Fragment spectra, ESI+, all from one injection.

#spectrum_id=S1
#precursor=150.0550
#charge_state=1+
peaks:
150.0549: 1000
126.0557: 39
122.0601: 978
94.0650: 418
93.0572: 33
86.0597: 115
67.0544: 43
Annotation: Fragments: 122.0601 C7H8NO+, 94.0650 C6H8N+, 67.0544 C5H7+. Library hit: 4-Hydroxymandelonitrile; C8H7NO2; [M+H]+; N#CC(O)c1ccc(O)cc1. Compound class: Phenols. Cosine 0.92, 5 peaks. Elutes at 7.7 min.

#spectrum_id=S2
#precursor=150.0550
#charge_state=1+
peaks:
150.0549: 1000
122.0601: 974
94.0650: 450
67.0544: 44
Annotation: Losses: CO (carbon monoxide) to 122.0601. [M+H]+ of 4-Hydroxymandelonitrile (C8H7NO2); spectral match. N#CC(O)c1ccc(O)cc1 Stereochemistry is not determined. (Benzenoids / Phenols). Elutes at 8.5 min.

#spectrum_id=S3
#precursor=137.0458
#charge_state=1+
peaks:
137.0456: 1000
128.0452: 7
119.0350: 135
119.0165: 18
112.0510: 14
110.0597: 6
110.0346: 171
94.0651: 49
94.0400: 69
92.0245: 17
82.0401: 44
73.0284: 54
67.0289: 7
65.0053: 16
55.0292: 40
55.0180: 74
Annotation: The precursor loses H2O (water) to 119.0350, CHN (hydrogen cyanide) to 110.0346. Formula C5H4N4O, ion [M+H]+. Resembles Hypoxanthine (Oc1ncnc2[nH]cnc12) but not peak for peak; possibly an isomer. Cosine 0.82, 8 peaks. Elutes at 9.3 min.

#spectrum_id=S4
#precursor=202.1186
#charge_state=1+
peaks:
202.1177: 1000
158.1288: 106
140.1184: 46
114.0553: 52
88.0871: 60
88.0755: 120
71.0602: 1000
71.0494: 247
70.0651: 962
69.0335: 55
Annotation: Losses: CO2 (carbon dioxide) to 158.1288. [M+H]+ of 2-Oxo-5-(3,3-dimethylguanidine-1-yl)pentanoic acid (C8H15N3O3); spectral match. N(CCCC(=O)C(=O)O)C(=N)N(C)C No standard was run, so an isomer is possible. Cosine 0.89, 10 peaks. Elutes at 9.9 min.

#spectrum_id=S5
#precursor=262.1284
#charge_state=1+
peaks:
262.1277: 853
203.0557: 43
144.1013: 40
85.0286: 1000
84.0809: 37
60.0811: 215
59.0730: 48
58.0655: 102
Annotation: Fragments: 85.0286 C4H5O2+, 60.0811 C3H10N+, 58.0655 C3H8N+. Fragments are those of a acylcarnitine. Mass fits CAR 4:1;O2, C11H19NO6, as [M+H]+. The places of the oxygens and of any double bond are not determined. Elutes at 10.3 min.

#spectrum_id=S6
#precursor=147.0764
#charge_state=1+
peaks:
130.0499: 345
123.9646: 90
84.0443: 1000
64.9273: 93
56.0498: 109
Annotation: Losses: H3N (ammonia) to 130.0499. Neutral formula C5H7NO3 ([M+NH4]+); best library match Pyroglutamic acid, SMILES O=C1CCC(C(=O)O)N1. Elutes at 12.4 min.

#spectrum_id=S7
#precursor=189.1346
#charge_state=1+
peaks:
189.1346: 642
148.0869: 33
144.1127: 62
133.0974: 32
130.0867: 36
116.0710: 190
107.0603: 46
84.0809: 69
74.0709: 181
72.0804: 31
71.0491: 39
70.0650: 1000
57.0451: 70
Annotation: Level 2: Targinine | C7H16N4O2 | [M+H]+ | CNC(=N)NCCCC(N)C(=O)O. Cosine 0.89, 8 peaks. Elutes at 17.8 min.

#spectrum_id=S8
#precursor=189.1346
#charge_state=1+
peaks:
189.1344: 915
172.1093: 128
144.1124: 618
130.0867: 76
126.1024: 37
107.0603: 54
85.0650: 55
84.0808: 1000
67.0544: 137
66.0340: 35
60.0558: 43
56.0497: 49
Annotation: Peaks explained: 144.1124 C6H14N3O+, 84.0808 C5H10N+, 67.0544 C5H7+. Homoarginine, C7H16N4O2, [M+H]+, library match (level 2). SMILES N=C(N)NCCCCC(N)C(=O)O. (Carboxylic acids and derivatives). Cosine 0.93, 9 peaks. Elutes at 19.7 min.

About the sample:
Species: Homo sapiens
Instrument: Q Exactive
Extract: chloroform/methanol/water (1:3:1)
Method: pHILIC, Q Exactive, positive mode MS/MS
Clinical group: resistant hypertension patients
Smoking: NonSmoker
Material: urine
Project: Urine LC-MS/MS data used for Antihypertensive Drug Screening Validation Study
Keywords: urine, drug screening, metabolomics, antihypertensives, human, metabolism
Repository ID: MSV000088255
